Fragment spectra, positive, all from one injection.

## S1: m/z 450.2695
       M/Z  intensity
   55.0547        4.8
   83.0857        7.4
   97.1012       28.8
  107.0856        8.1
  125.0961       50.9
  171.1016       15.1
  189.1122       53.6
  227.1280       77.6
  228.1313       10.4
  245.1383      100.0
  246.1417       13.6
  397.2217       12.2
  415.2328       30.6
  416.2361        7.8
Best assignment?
Best ion formula, uncertain: C21H40NO9+. tR 4.0 min.
Assigned peaks: m/z 415.2328 C21H35O8+ (loss of H2O + NH3); m/z 397.2217 C21H33O7+ (loss of 2 H2O + NH3); m/z 245.1383 C12H21O5+; m/z 227.1280 C12H19O4+; m/z 189.1122 C9H17O4+; m/z 171.1016 C9H15O3+; m/z 125.0961 C8H13O+; m/z 107.0856 C8H11+; m/z 97.1012 C7H13+; m/z 83.0857 C6H11+; m/z 55.0547 C4H7+

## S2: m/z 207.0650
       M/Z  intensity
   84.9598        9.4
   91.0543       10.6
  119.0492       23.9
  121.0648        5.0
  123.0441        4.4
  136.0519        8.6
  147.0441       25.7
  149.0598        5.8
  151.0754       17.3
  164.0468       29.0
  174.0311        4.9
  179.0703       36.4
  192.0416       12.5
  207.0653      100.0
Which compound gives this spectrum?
Ion formula C11H11O4+; adduct and structure open. Estimated probability 1.00. tR 3.7 min.
Assigned peaks: m/z 207.0653 C11H11O4+ precursor; m/z 192.0416 C10H8O4+•; m/z 179.0703 C10H11O3+ (loss of CO); m/z 174.0311 C10H6O3+•; m/z 164.0468 C9H8O3+•; m/z 151.0754 C9H11O2+ (loss of C2O2); m/z 149.0598 C9H9O2+ (loss of C2H2O2); m/z 147.0441 C9H7O2+ (loss of C2H4O2); m/z 136.0519 C8H8O2+•; m/z 123.0441 C7H7O2+ (loss of C4H4O2); m/z 121.0648 C8H9O+ (loss of C3H2O3); m/z 119.0492 C8H7O+ (loss of C3H4O3); m/z 91.0543 C7H7+

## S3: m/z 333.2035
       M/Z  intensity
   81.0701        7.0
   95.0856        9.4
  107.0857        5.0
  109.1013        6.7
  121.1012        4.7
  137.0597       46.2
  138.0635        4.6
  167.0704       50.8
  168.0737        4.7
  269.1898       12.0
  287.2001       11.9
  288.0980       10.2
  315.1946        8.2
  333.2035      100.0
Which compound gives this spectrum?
C20H29O4+; most likely C20H28O4 as [M+H]+. No structure assigned. Estimated probability 0.92. tR 4.2 min.
Assigned peaks: m/z 333.2035 C20H29O4+ precursor; m/z 315.1946 C20H27O3+ (loss of H2O); m/z 287.2001 C19H27O2+ (loss of CH2O2); m/z 269.1898 C19H25O+ (loss of CH2O2 + H2O); m/z 167.0704 C9H11O3+; m/z 137.0597 C8H9O2+; m/z 121.1012 C9H13+; m/z 109.1013 C8H13+; m/z 107.0857 C8H11+; m/z 95.0856 C7H11+; m/z 81.0701 C6H9+

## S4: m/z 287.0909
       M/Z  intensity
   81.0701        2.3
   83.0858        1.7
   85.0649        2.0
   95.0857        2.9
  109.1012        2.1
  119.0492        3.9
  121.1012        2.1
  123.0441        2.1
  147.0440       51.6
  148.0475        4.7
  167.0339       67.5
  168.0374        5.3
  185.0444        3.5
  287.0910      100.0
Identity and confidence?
Tentative: Sakuranetin (C16H14O5, [M+H]+), COc1cc(O)c2c(c1)OC(c1ccc(O)cc1)CC2=O, or a close isomer. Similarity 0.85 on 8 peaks. tR 4.4 min.
Assigned peaks: m/z 287.0910 C16H15O5+ precursor; m/z 167.0339 C8H7O4+; m/z 147.0440 C9H7O2+; m/z 123.0441 C7H7O2+; m/z 119.0492 C8H7O+

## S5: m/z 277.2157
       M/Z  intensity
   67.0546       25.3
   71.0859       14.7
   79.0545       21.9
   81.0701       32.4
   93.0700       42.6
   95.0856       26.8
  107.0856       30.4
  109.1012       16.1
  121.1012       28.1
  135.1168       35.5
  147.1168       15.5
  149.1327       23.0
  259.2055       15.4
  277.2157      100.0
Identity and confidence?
Ion formula C18H29O2+; adduct and structure open. Estimated probability 1.00. tR 4.3 min.
Assigned peaks: m/z 277.2157 C18H29O2+ precursor; m/z 259.2055 C18H27O+ (loss of H2O); m/z 149.1327 C11H17+; m/z 147.1168 C11H15+; m/z 135.1168 C10H15+; m/z 121.1012 C9H13+; m/z 109.1012 C8H13+; m/z 107.0856 C8H11+; m/z 95.0856 C7H11+; m/z 93.0700 C7H9+; m/z 81.0701 C6H9+; m/z 79.0545 C6H7+; m/z 71.0859 C5H11+; m/z 67.0546 C5H7+

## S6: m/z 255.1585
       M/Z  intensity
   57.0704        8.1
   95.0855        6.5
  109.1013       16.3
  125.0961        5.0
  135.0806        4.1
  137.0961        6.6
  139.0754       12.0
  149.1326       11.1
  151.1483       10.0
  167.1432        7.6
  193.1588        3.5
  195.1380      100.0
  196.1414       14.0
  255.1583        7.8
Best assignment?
C14H23O4+; most likely C14H22O4 as [M+H]+. No structure assigned. Estimated probability 0.90. tR 4.2 min.
Assigned peaks: m/z 255.1583 C14H23O4+ precursor; m/z 195.1380 C12H19O2+ (loss of C2H4O2); m/z 167.1432 C11H19O+ (loss of C3H4O3); m/z 151.1483 C11H19+; m/z 149.1326 C11H17+; m/z 139.0754 C8H11O2+; m/z 137.0961 C9H13O+; m/z 135.0806 C9H11O+; m/z 125.0961 C8H13O+; m/z 109.1013 C8H13+; m/z 95.0855 C7H11+; m/z 57.0704 C4H9+

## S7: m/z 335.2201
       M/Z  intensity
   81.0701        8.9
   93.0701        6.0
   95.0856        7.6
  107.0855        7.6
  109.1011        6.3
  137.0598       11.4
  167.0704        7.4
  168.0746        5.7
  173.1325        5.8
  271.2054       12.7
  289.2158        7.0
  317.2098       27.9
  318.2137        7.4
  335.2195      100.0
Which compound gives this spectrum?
Best ion formula, uncertain: C20H31O4+. Estimated probability 0.84. tR 4.2 min.
Assigned peaks: m/z 335.2195 C20H31O4+ precursor; m/z 317.2098 C20H29O3+ (loss of H2O); m/z 289.2158 C19H29O2+ (loss of CH2O2); m/z 271.2054 C19H27O+ (loss of CH2O2 + H2O); m/z 173.1325 C13H17+; m/z 167.0704 C9H11O3+; m/z 137.0598 C8H9O2+; m/z 109.1011 C8H13+; m/z 107.0855 C8H11+; m/z 95.0856 C7H11+; m/z 93.0701 C7H9+; m/z 81.0701 C6H9+

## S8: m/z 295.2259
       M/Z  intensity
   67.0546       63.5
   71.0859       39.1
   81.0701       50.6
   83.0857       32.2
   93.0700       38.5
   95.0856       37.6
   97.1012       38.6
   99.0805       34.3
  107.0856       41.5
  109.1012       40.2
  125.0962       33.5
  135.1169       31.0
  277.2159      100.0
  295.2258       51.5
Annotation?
Ion formula C18H31O3+; adduct and structure open. Estimated probability 1.00. tR 4.2 min.
Assigned peaks: m/z 295.2258 C18H31O3+ precursor; m/z 277.2159 C18H29O2+ (loss of H2O); m/z 135.1169 C10H15+; m/z 125.0962 C8H13O+; m/z 109.1012 C8H13+; m/z 107.0856 C8H11+; m/z 99.0805 C6H11O+; m/z 97.1012 C7H13+; m/z 95.0856 C7H11+; m/z 93.0700 C7H9+; m/z 83.0857 C6H11+; m/z 81.0701 C6H9+; m/z 71.0859 C5H11+; m/z 67.0546 C5H7+

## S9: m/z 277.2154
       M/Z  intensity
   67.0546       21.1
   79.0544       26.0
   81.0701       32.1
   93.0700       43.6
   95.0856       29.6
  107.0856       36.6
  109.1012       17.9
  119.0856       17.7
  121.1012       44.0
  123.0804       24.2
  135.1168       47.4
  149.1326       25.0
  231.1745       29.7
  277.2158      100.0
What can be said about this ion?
Ion formula C18H29O2+; adduct and structure open. Estimated probability 1.00. tR 4.0 min.
Assigned peaks: m/z 277.2158 C18H29O2+ precursor; m/z 231.1745 C16H23O+ (loss of C2H6O); m/z 149.1326 C11H17+; m/z 135.1168 C10H15+; m/z 123.0804 C8H11O+; m/z 121.1012 C9H13+; m/z 119.0856 C9H11+; m/z 109.1012 C8H13+; m/z 107.0856 C8H11+; m/z 95.0856 C7H11+; m/z 93.0700 C7H9+; m/z 81.0701 C6H9+; m/z 79.0544 C6H7+; m/z 67.0546 C5H7+

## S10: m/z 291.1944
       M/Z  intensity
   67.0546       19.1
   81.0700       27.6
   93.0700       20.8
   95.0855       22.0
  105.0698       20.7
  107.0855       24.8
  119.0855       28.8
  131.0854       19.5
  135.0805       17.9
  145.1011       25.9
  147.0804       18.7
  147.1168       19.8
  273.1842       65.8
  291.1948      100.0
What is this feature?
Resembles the [M+H-2H2O]+ spectrum of FA 18:2;O3 (m/z 293.2111); the precursor differs by -H2. Ion formula C18H27O3+. Treat the relationship as a lead only. tR 3.7 min.
Assigned peaks: m/z 291.1948 C18H27O3+ precursor; m/z 273.1842 C18H25O2+ (loss of H2O); m/z 147.1168 C11H15+; m/z 147.0804 C10H11O+; m/z 145.1011 C11H13+; m/z 135.0805 C9H11O+; m/z 131.0854 C10H11+; m/z 119.0855 C9H11+; m/z 107.0855 C8H11+; m/z 105.0698 C8H9+; m/z 95.0855 C7H11+; m/z 93.0700 C7H9+; m/z 81.0700 C6H9+; m/z 67.0546 C5H7+

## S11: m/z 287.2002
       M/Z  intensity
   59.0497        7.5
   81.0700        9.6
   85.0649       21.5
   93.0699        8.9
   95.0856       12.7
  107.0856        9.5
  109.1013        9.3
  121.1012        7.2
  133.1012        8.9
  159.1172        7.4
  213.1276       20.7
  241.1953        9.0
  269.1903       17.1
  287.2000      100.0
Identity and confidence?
Ion formula C19H27O2+; adduct and structure open. Estimated probability 1.00. tR 4.0 min.
Assigned peaks: m/z 287.2000 C19H27O2+ precursor; m/z 269.1903 C19H25O+ (loss of H2O); m/z 241.1953 C18H25+ (loss of CH2O2); m/z 213.1276 C15H17O+ (loss of C4H10O); m/z 159.1172 C12H15+; m/z 133.1012 C10H13+; m/z 121.1012 C9H13+; m/z 109.1013 C8H13+; m/z 107.0856 C8H11+; m/z 95.0856 C7H11+; m/z 93.0699 C7H9+; m/z 85.0649 C5H9O+; m/z 81.0700 C6H9+; m/z 59.0497 C3H7O+

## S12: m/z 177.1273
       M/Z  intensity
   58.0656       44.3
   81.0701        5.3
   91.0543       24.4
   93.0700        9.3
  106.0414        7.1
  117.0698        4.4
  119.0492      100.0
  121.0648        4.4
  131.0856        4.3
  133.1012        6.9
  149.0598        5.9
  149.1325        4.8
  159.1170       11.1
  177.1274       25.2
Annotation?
Ion formula C12H17O+; adduct and structure open. Estimated probability 1.00. tR 3.8 min.
Assigned peaks: m/z 177.1274 C12H17O+ precursor; m/z 159.1170 C12H15+ (loss of H2O); m/z 149.1325 C11H17+ (loss of CO); m/z 133.1012 C10H13+ (loss of C2H4O); m/z 131.0856 C10H11+ (loss of C2H6O); m/z 121.0648 C8H9O+ (loss of C4H8); m/z 119.0492 C8H7O+ (loss of C4H10); m/z 117.0698 C9H9+ (loss of C3H8O); m/z 93.0700 C7H9+ (loss of C5H8O); m/z 91.0543 C7H7+ (loss of C5H10O); m/z 81.0701 C6H9+ (loss of C6H8O)

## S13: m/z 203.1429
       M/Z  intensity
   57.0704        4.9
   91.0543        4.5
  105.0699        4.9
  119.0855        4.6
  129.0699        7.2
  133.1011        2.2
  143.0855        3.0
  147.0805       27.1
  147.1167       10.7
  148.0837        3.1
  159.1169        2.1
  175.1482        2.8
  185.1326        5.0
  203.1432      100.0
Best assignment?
Ion formula C14H19O+; adduct and structure open. Estimated probability 1.00. tR 3.6 min.
Assigned peaks: m/z 203.1432 C14H19O+ precursor; m/z 185.1326 C14H17+ (loss of H2O); m/z 175.1482 C13H19+ (loss of CO); m/z 159.1169 C12H15+ (loss of C2H4O); m/z 147.1167 C11H15+ (loss of C3H4O); m/z 147.0805 C10H11O+ (loss of C4H8); m/z 143.0855 C11H11+ (loss of C3H8O); m/z 133.1011 C10H13+ (loss of C4H6O); m/z 129.0699 C10H9+ (loss of C4H10O); m/z 119.0855 C9H11+ (loss of C5H8O); m/z 105.0699 C8H9+ (loss of C6H10O); m/z 91.0543 C7H7+; m/z 57.0704 C4H9+

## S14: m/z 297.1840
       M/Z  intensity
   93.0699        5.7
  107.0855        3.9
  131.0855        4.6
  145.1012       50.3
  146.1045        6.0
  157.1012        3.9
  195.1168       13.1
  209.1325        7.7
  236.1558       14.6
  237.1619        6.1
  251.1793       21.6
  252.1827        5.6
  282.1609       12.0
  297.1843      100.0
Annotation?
Ion formula C20H25O2+; adduct and structure open. Class: Prenol lipids. Estimated probability 1.00. tR 4.0 min.
Assigned peaks: m/z 297.1843 C20H25O2+ precursor; m/z 282.1609 C19H22O2+•; m/z 251.1793 C19H23+ (loss of CH2O2); m/z 236.1558 C18H20+•; m/z 209.1325 C16H17+ (loss of C4H8O2); m/z 195.1168 C15H15+; m/z 157.1012 C12H13+; m/z 145.1012 C11H13+; m/z 131.0855 C10H11+; m/z 107.0855 C8H11+; m/z 93.0699 C7H9+

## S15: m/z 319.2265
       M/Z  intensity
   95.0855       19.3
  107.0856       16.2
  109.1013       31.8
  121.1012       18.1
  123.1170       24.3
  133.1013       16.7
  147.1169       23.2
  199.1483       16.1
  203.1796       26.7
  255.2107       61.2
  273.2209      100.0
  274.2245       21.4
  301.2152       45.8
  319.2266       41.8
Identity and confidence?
Ion formula C20H31O3+; adduct and structure open. Class: Prenol lipids. Estimated probability 1.00. tR 3.9 min.
Assigned peaks: m/z 319.2266 C20H31O3+ precursor; m/z 301.2152 C20H29O2+ (loss of H2O); m/z 273.2209 C19H29O+ (loss of CH2O2); m/z 255.2107 C19H27+ (loss of CH2O2 + H2O); m/z 203.1796 C15H23+; m/z 199.1483 C15H19+; m/z 147.1169 C11H15+; m/z 133.1013 C10H13+; m/z 123.1170 C9H15+; m/z 121.1012 C9H13+; m/z 109.1013 C8H13+; m/z 107.0856 C8H11+; m/z 95.0855 C7H11+

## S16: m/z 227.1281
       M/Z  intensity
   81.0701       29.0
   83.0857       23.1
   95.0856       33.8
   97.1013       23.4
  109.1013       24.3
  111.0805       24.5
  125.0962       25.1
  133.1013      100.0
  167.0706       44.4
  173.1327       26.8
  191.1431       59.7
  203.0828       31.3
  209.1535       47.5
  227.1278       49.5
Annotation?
Ion formula C12H19O4+; adduct and structure open. Estimated probability 0.94. tR 4.0 min.
Assigned peaks: m/z 227.1278 C12H19O4+ precursor; m/z 167.0706 C9H11O3+ (loss of C3H8O); m/z 133.1013 C10H13+ (loss of C2H6O4); m/z 125.0962 C8H13O+; m/z 111.0805 C7H11O+; m/z 109.1013 C8H13+; m/z 97.1013 C7H13+; m/z 95.0856 C7H11+; m/z 83.0857 C6H11+; m/z 81.0701 C6H9+

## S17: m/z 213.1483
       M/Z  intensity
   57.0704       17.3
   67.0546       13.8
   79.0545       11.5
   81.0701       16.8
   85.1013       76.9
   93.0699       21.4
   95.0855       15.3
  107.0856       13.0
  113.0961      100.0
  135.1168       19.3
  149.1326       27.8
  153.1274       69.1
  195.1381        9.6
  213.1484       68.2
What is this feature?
Ion formula C12H21O3+; adduct and structure open. Estimated probability 0.99. tR 3.6 min.
Assigned peaks: m/z 213.1484 C12H21O3+ precursor; m/z 195.1381 C12H19O2+ (loss of H2O); m/z 153.1274 C10H17O+ (loss of C2H4O2); m/z 149.1326 C11H17+ (loss of CH2O2 + H2O); m/z 135.1168 C10H15+ (loss of C2H6O3); m/z 113.0961 C7H13O+; m/z 107.0856 C8H11+; m/z 95.0855 C7H11+; m/z 93.0699 C7H9+; m/z 85.1013 C6H13+; m/z 81.0701 C6H9+; m/z 79.0545 C6H7+; m/z 67.0546 C5H7+; m/z 57.0704 C4H9+

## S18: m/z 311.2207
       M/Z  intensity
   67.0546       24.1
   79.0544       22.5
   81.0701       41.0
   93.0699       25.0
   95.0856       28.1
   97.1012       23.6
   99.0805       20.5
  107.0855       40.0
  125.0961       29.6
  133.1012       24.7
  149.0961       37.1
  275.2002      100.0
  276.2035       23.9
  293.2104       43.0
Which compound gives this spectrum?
Ion formula C18H31O4+; adduct and structure open. Class: Fatty Acyls. Estimated probability 1.00. tR 4.3 min.
Assigned peaks: m/z 293.2104 C18H29O3+ (loss of H2O); m/z 275.2002 C18H27O2+ (loss of 2 H2O); m/z 149.0961 C10H13O+; m/z 133.1012 C10H13+; m/z 125.0961 C8H13O+; m/z 107.0855 C8H11+; m/z 99.0805 C6H11O+; m/z 97.1012 C7H13+; m/z 95.0856 C7H11+; m/z 93.0699 C7H9+; m/z 81.0701 C6H9+; m/z 79.0544 C6H7+; m/z 67.0546 C5H7+

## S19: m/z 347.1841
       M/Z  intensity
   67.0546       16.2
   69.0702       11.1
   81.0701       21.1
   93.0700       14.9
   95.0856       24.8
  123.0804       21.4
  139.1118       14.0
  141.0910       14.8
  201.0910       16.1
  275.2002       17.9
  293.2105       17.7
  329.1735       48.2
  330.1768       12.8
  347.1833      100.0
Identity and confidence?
Ion formula C20H27O5+; adduct and structure open. Estimated probability 0.92. tR 3.9 min.
Assigned peaks: m/z 347.1833 C20H27O5+ precursor; m/z 329.1735 C20H25O4+ (loss of H2O); m/z 275.2002 C18H27O2+ (loss of C2O3); m/z 201.0910 C13H13O2+; m/z 141.0910 C8H13O2+; m/z 139.1118 C9H15O+; m/z 123.0804 C8H11O+; m/z 95.0856 C7H11+; m/z 93.0700 C7H9+; m/z 81.0701 C6H9+; m/z 69.0702 C5H9+; m/z 67.0546 C5H7+

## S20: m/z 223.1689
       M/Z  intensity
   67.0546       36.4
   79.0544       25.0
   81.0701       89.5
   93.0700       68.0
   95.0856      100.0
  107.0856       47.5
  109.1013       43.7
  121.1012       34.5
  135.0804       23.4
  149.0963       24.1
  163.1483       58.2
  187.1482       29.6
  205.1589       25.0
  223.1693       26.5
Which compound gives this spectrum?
Ion formula C14H23O2+; adduct and structure open. Estimated probability 1.00. tR 3.9 min.
Assigned peaks: m/z 223.1693 C14H23O2+ precursor; m/z 205.1589 C14H21O+ (loss of H2O); m/z 187.1482 C14H19+ (loss of 2 H2O); m/z 163.1483 C12H19+ (loss of C2H4O2); m/z 149.0963 C10H13O+ (loss of C4H10O); m/z 135.0804 C9H11O+ (loss of C5H12O); m/z 121.1012 C9H13+; m/z 109.1013 C8H13+; m/z 107.0856 C8H11+; m/z 95.0856 C7H11+; m/z 93.0700 C7H9+; m/z 81.0701 C6H9+; m/z 79.0544 C6H7+; m/z 67.0546 C5H7+

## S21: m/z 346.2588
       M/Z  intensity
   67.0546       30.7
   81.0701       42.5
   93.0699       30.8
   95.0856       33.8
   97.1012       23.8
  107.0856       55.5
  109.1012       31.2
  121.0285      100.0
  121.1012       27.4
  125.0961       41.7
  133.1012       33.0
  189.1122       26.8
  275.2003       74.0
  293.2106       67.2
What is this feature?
C18H36NO5+; most likely C18H32O5 as [M+NH4]+. No structure assigned. Estimated probability 0.91. tR 3.8 min.
Assigned peaks: m/z 293.2106 C18H29O3+ (loss of 2 H2O + NH3); m/z 275.2003 C18H27O2+ (loss of H9NO3); m/z 189.1122 C9H17O4+; m/z 133.1012 C10H13+; m/z 125.0961 C8H13O+; m/z 121.1012 C9H13+; m/z 121.0285 C7H5O2+; m/z 109.1012 C8H13+; m/z 107.0856 C8H11+; m/z 97.1012 C7H13+; m/z 95.0856 C7H11+; m/z 93.0699 C7H9+; m/z 81.0701 C6H9+; m/z 67.0546 C5H7+

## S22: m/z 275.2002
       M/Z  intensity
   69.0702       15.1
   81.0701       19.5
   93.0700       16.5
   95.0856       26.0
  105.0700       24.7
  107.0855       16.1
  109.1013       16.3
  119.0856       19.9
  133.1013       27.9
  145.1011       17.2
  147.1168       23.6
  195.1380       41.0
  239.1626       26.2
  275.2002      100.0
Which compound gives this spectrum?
Ion formula C18H27O2+; adduct and structure open. May be an in-source fragment. Estimated probability 1.00. tR 3.8 min.
Assigned peaks: m/z 275.2002 C18H27O2+ precursor; m/z 195.1380 C12H19O2+ (loss of C6H8); m/z 147.1168 C11H15+; m/z 145.1011 C11H13+; m/z 133.1013 C10H13+; m/z 119.0856 C9H11+; m/z 109.1013 C8H13+; m/z 107.0855 C8H11+; m/z 105.0700 C8H9+; m/z 95.0856 C7H11+; m/z 93.0700 C7H9+; m/z 81.0701 C6H9+; m/z 69.0702 C5H9+

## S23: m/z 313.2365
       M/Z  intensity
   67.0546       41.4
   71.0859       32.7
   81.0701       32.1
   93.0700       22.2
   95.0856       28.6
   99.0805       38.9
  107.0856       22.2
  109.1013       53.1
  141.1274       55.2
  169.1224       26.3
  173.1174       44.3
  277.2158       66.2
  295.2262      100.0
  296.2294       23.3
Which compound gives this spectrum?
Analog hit: FA 18:2;O3 | [M+H-H2O]+ | delta +2.0157 | +H2. That gives C18H33O4+. The formula is firmer than the structure. tR 4.3 min.
Assigned peaks: m/z 295.2262 C18H31O3+ (loss of H2O); m/z 277.2158 C18H29O2+ (loss of 2 H2O); m/z 109.1013 C8H13+; m/z 107.0856 C8H11+; m/z 99.0805 C6H11O+; m/z 95.0856 C7H11+; m/z 93.0700 C7H9+; m/z 81.0701 C6H9+; m/z 71.0859 C5H11+; m/z 67.0546 C5H7+

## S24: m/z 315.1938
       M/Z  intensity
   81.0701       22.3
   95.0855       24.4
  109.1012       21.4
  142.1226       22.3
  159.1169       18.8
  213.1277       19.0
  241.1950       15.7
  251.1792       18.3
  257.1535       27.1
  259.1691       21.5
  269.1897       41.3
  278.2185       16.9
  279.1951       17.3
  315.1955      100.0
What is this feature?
Ion formula C20H27O3+; adduct and structure open. Estimated probability 1.00. tR 4.4 min.
Assigned peaks: m/z 315.1955 C20H27O3+ precursor; m/z 269.1897 C19H25O+ (loss of CH2O2); m/z 259.1691 C17H23O2+ (loss of C3H4O); m/z 257.1535 C17H21O2+ (loss of C3H6O); m/z 251.1792 C19H23+ (loss of CH2O2 + H2O); m/z 241.1950 C18H25+ (loss of C2H2O3); m/z 213.1277 C15H17O+; m/z 159.1169 C12H15+; m/z 109.1012 C8H13+; m/z 95.0855 C7H11+; m/z 81.0701 C6H9+
Possible structures for C20H28O4 [M+H-H2O]+ (probability): 0.07 Gibberellin A12, C=C1CC23CC1CCC2C1(C)CCCC(C)(C(=O)O)C1C3C(=O)O; 0.04 CC(C)(O)c1ccc2c(c1)C(O)CC1C(C)(C(=O)O)CCCC21C; 0.89 not listed

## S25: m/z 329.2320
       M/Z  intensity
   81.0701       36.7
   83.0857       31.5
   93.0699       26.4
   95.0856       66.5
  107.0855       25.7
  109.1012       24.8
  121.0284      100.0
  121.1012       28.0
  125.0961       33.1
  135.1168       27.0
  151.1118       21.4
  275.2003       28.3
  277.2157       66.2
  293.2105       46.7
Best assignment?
Ion formula C18H33O5+; adduct and structure open. Another ion of the same compound would help confirm this. Estimated probability 0.96. tR 4.2 min.
Assigned peaks: m/z 293.2105 C18H29O3+ (loss of 2 H2O); m/z 275.2003 C18H27O2+ (loss of 3 H2O); m/z 151.1118 C10H15O+; m/z 135.1168 C10H15+; m/z 125.0961 C8H13O+; m/z 121.1012 C9H13+; m/z 121.0284 C7H5O2+; m/z 109.1012 C8H13+; m/z 107.0855 C8H11+; m/z 95.0856 C7H11+; m/z 93.0699 C7H9+; m/z 83.0857 C6H11+; m/z 81.0701 C6H9+

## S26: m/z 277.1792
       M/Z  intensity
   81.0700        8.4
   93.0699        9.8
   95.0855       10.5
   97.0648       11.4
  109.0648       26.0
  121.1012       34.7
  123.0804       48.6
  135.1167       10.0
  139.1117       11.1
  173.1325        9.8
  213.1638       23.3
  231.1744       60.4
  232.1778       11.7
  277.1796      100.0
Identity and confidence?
Ion formula C17H25O3+; adduct and structure open. Estimated probability 1.00. tR 4.0 min.
Assigned peaks: m/z 277.1796 C17H25O3+ precursor; m/z 231.1744 C16H23O+ (loss of CH2O2); m/z 213.1638 C16H21+ (loss of CH2O2 + H2O); m/z 173.1325 C13H17+; m/z 139.1117 C9H15O+; m/z 135.1167 C10H15+; m/z 123.0804 C8H11O+; m/z 121.1012 C9H13+; m/z 109.0648 C7H9O+; m/z 97.0648 C6H9O+; m/z 95.0855 C7H11+; m/z 93.0699 C7H9+; m/z 81.0700 C6H9+

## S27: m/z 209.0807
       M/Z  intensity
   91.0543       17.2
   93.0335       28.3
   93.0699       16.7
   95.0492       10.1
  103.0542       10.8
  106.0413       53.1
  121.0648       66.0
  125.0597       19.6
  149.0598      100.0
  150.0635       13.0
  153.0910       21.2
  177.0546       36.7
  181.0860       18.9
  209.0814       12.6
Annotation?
Ion formula C11H13O4+; adduct and structure open. Estimated probability 1.00. tR 3.6 min.
Assigned peaks: m/z 209.0814 C11H13O4+ precursor; m/z 181.0860 C10H13O3+ (loss of CO); m/z 177.0546 C10H9O3+ (loss of CH4O); m/z 153.0910 C9H13O2+ (loss of C2O2); m/z 149.0598 C9H9O2+ (loss of C2H4O2); m/z 125.0597 C7H9O2+ (loss of C4H4O2); m/z 121.0648 C8H9O+ (loss of C3H4O3); m/z 106.0413 C7H6O+•; m/z 103.0542 C8H7+; m/z 95.0492 C6H7O+; m/z 93.0699 C7H9+; m/z 93.0335 C6H5O+; m/z 91.0543 C7H7+

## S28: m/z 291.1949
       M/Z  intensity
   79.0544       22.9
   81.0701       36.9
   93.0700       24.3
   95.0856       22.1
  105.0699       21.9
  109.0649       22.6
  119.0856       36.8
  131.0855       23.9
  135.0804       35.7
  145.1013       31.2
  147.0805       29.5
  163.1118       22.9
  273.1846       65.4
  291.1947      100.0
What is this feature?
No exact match. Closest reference: FA 18:2;O3 ([M+H-2H2O]+ 293.2111), shifted by -2.0157 (-H2). Ion formula C18H27O3+. The scaffold is a hypothesis. tR 4.2 min.
Assigned peaks: m/z 291.1947 C18H27O3+ precursor; m/z 273.1846 C18H25O2+ (loss of H2O); m/z 163.1118 C11H15O+; m/z 147.0805 C10H11O+; m/z 145.1013 C11H13+; m/z 135.0804 C9H11O+; m/z 131.0855 C10H11+; m/z 119.0856 C9H11+; m/z 109.0649 C7H9O+; m/z 105.0699 C8H9+; m/z 95.0856 C7H11+; m/z 93.0700 C7H9+; m/z 81.0701 C6H9+; m/z 79.0544 C6H7+

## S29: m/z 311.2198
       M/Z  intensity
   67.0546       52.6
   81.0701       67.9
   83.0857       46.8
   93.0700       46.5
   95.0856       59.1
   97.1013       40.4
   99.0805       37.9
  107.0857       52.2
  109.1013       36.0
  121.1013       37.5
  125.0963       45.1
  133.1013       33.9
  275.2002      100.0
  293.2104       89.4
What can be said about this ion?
Ion formula C18H31O4+; adduct and structure open. Estimated probability 1.00. tR 3.9 min.
Assigned peaks: m/z 293.2104 C18H29O3+ (loss of H2O); m/z 275.2002 C18H27O2+ (loss of 2 H2O); m/z 133.1013 C10H13+; m/z 125.0963 C8H13O+; m/z 121.1013 C9H13+; m/z 109.1013 C8H13+; m/z 107.0857 C8H11+; m/z 99.0805 C6H11O+; m/z 97.1013 C7H13+; m/z 95.0856 C7H11+; m/z 93.0700 C7H9+; m/z 83.0857 C6H11+; m/z 81.0701 C6H9+; m/z 67.0546 C5H7+

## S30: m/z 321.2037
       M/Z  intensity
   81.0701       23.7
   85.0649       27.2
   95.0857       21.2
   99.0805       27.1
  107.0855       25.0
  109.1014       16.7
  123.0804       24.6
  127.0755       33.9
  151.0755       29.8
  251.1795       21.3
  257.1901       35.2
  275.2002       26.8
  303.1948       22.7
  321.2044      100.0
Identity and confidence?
Ion formula C19H29O4+; adduct and structure open. Estimated probability 0.99. tR 4.1 min.
Assigned peaks: m/z 321.2044 C19H29O4+ precursor; m/z 303.1948 C19H27O3+ (loss of H2O); m/z 275.2002 C18H27O2+ (loss of CH2O2); m/z 257.1901 C18H25O+ (loss of CH2O2 + H2O); m/z 151.0755 C9H11O2+; m/z 127.0755 C7H11O2+; m/z 123.0804 C8H11O+; m/z 109.1014 C8H13+; m/z 107.0855 C8H11+; m/z 99.0805 C6H11O+; m/z 95.0857 C7H11+; m/z 85.0649 C5H9O+; m/z 81.0701 C6H9+

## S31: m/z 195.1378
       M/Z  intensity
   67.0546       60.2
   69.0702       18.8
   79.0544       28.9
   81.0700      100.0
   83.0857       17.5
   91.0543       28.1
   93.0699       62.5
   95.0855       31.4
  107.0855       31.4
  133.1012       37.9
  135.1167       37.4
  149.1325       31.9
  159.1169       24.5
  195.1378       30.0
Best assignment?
Ion formula C12H19O2+; adduct and structure open. Estimated probability 1.00. tR 3.8 min.
Assigned peaks: m/z 195.1378 C12H19O2+ precursor; m/z 159.1169 C12H15+ (loss of 2 H2O); m/z 149.1325 C11H17+ (loss of CH2O2); m/z 135.1167 C10H15+ (loss of C2H4O2); m/z 133.1012 C10H13+ (loss of C2H6O2); m/z 107.0855 C8H11+ (loss of C4H8O2); m/z 95.0855 C7H11+; m/z 93.0699 C7H9+; m/z 91.0543 C7H7+; m/z 83.0857 C6H11+; m/z 81.0700 C6H9+; m/z 79.0544 C6H7+; m/z 69.0702 C5H9+; m/z 67.0546 C5H7+

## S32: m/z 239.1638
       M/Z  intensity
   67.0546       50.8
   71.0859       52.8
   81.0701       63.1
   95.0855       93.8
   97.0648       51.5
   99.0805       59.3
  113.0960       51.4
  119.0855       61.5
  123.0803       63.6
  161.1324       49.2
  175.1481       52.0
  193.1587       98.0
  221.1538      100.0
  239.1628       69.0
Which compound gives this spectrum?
Ion formula C14H23O3+; adduct and structure open. Estimated probability 1.00. tR 3.6 min.
Assigned peaks: m/z 239.1628 C14H23O3+ precursor; m/z 221.1538 C14H21O2+ (loss of H2O); m/z 193.1587 C13H21O+ (loss of CH2O2); m/z 175.1481 C13H19+ (loss of CH2O2 + H2O); m/z 161.1324 C12H17+ (loss of C2H6O3); m/z 123.0803 C8H11O+; m/z 119.0855 C9H11+; m/z 113.0960 C7H13O+; m/z 99.0805 C6H11O+; m/z 97.0648 C6H9O+; m/z 95.0855 C7H11+; m/z 81.0701 C6H9+; m/z 71.0859 C5H11+; m/z 67.0546 C5H7+

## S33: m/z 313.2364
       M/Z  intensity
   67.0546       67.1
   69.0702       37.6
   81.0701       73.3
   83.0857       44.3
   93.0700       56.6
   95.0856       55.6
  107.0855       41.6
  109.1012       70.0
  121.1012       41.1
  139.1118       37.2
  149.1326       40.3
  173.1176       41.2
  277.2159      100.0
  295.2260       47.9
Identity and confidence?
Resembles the [M+H-H2O]+ spectrum of FA 18:2;O3 (m/z 311.2217); the precursor differs by +H2. Ion formula C18H33O4+. Reads as two more hydrogens (a reduced form). Treat the relationship as a lead only. tR 3.8 min.
Assigned peaks: m/z 295.2260 C18H31O3+ (loss of H2O); m/z 277.2159 C18H29O2+ (loss of 2 H2O); m/z 149.1326 C11H17+; m/z 139.1118 C9H15O+; m/z 121.1012 C9H13+; m/z 109.1012 C8H13+; m/z 107.0855 C8H11+; m/z 95.0856 C7H11+; m/z 93.0700 C7H9+; m/z 83.0857 C6H11+; m/z 81.0701 C6H9+; m/z 69.0702 C5H9+; m/z 67.0546 C5H7+

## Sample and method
Sample origin: Mus musculus
Mass spectrometer: Q Exactive
Study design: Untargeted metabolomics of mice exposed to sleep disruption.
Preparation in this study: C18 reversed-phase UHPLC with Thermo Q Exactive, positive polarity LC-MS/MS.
Treatment: sleep disruption (group not specified)
Strain: C57BL/6N
Method: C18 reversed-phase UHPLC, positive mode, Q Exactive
Data set: ONR MouseStudy
Repository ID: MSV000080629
